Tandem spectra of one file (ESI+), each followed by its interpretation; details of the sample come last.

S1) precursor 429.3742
137.096[1] "C9H13O+"
149.094[2]
159.116[1]
163.112[5] "C11H15O+"
165.090[22] "C10H13O2+"
175.111[2] "C12H15O+"
177.091[3] "C11H13O2+"
187.112[1] "C13H15O+"
189.129[1]
191.105[3]
201.125[1]
205.122[3] "C13H17O2+"
219.138[2] "C14H19O2+"
233.153[1] "C15H21O2+ loss of C14H28"
247.168[1]
275.200[1]
285.169[1]
289.216[1] "C19H29O2+ loss of C10H20"
303.238[1]
317.116[7]
317.190[2]
317.244[1]
331.265[1]
371.164[1]
373.312[1]
401.341[1] "C27H45O2+ loss of C2H4"
411.365[2] "C29H47O+ loss of H2O"
429.373[100] "precursor"
Result: Ion formula C29H49O2+; adduct and structure open. Likely class: Prenol lipids. It comes off at 11.3 min.
Possible structures (probability): 0.12 Cc1c(C)c2c(c(C)c1O)C=CC(C)(CCCC(C)CCCC(C)CCCC(C)C)O2 as [M+H]+; 0.09 Tocopherylquinone, CC1=C(C)C(=O)C(CCC(C)(O)CCCC(C)CCCC(C)CCCC(C)C)=C(C)C1=O as [M+H-H2O]+; 0.04 Cc1c(C)c2c(c(C)c1O)CCC(C)(CCCC(C)CCCC(C)CCCC(C)(C)O)O2 as [M+H-H2O]+; 0.03 13-hydroxy-alpha-tocopherol, Cc1c(C)c2c(c(C)c1O)CCC(C)(CCCC(C)CCCC(C)CCCC(C)CO)O2 as [M+H-H2O]+; 0.72 none of these

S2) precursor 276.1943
57.073[2]
133.100[2]
136.075[3]
158.013[3]
161.095[9]
163.113[2]
164.071[5] "C9H10NO2+ loss of C8H16"
174.973[4]
175.112[2]
176.023[10]
177.127[8] "C12H17O+ loss of C5H9NO"
178.123[7] "C11H16NO+ loss of C6H10O"
193.001[2]
194.032[2]
203.106[2]
215.973[2]
216.049[2]
217.049[4]
217.158[8] "C15H21O+ loss of C2H5NO"
218.155[4]
220.134[16] "C13H18NO2+ loss of C4H8"
233.189[14] "C16H25O+ loss of HNCO"
234.185[100] "C15H24NO+ loss of C2H2O"
241.149[2]
259.081[2]
259.164[2]
259.189[3]
276.195[82] "precursor"
Result: Ion formula C17H26NO2+; adduct and structure open. It comes off at 12.3 min.

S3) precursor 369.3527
57.073[2]
119.088[11]
121.103[5]
133.099[16]
135.117[18] "C10H15+"
137.133[3] "C10H17+"
145.097[2]
147.116[42] "C11H15+"
149.130[9]
161.132[25] "C12H17+"
175.147[12] "C13H19+ loss of C14H26"
179.171[6]
187.144[5]
189.156[3]
189.170[6]
203.177[7]
205.197[17]
215.179[9] "C16H23+ loss of C11H22"
229.197[2]
233.233[7]
235.272[3]
243.208[7]
243.219[3]
259.233[4]
273.261[4]
285.262[2]
327.150[3]
369.354[100] "precursor"
Result: Ion formula C27H45+; adduct and structure open. Likely class: Steroids and steroid derivatives. It comes off at 12.9 min.

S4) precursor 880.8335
301.145[1]
407.252[1]
413.266[15]
449.337[3]
579.536[100] "C37H71O4+"
593.554[5] "C38H73O4+"
607.561[17]
694.542[11]
880.836[71] "precursor"
Result: Lipid: TG 52:0 (C55H106O6, [M+NH4]+). Sum composition; the individual chains are not resolved. It comes off at 11.0 min.

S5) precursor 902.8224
289.253[1] "C20H33O+"
551.505[1] "C35H67O4+"
575.505[1] "C37H67O4+"
577.521[2] "C37H69O4+"
579.536[13] "C37H71O4+"
601.520[17] "C39H69O4+"
603.536[15] "C39H71O4+"
605.551[5] "C39H73O4+"
629.552[13] "C41H73O4+"
867.782[2] "C57H103O5+ loss of H2O + NH3"
885.792[6] "C57H105O6+ loss of NH3"
899.941[1]
902.820[100] "precursor"
Result: Level 3: TG 54:3 | C57H104O6 | [M+NH4]+. Only the total of carbons and double bonds is known. It comes off at 10.7 min.

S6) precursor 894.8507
184.073[1]
369.352[1]
579.538[30] "C37H71O4+"
607.568[60] "C39H75O4+"
661.594[21]
806.573[11]
806.830[1]
894.854[100] "precursor"
Result: Lipid: TG 53:0 (C56H108O6, [M+NH4]+). Only the total of carbons and double bonds is known. It comes off at 11.1 min.

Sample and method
Organism or sample type: Mus musculus
This injection: material: retinal tissue; time: 1 year old; genotype: Abca1/Abcg1 double knockout, rod specific
Dataset: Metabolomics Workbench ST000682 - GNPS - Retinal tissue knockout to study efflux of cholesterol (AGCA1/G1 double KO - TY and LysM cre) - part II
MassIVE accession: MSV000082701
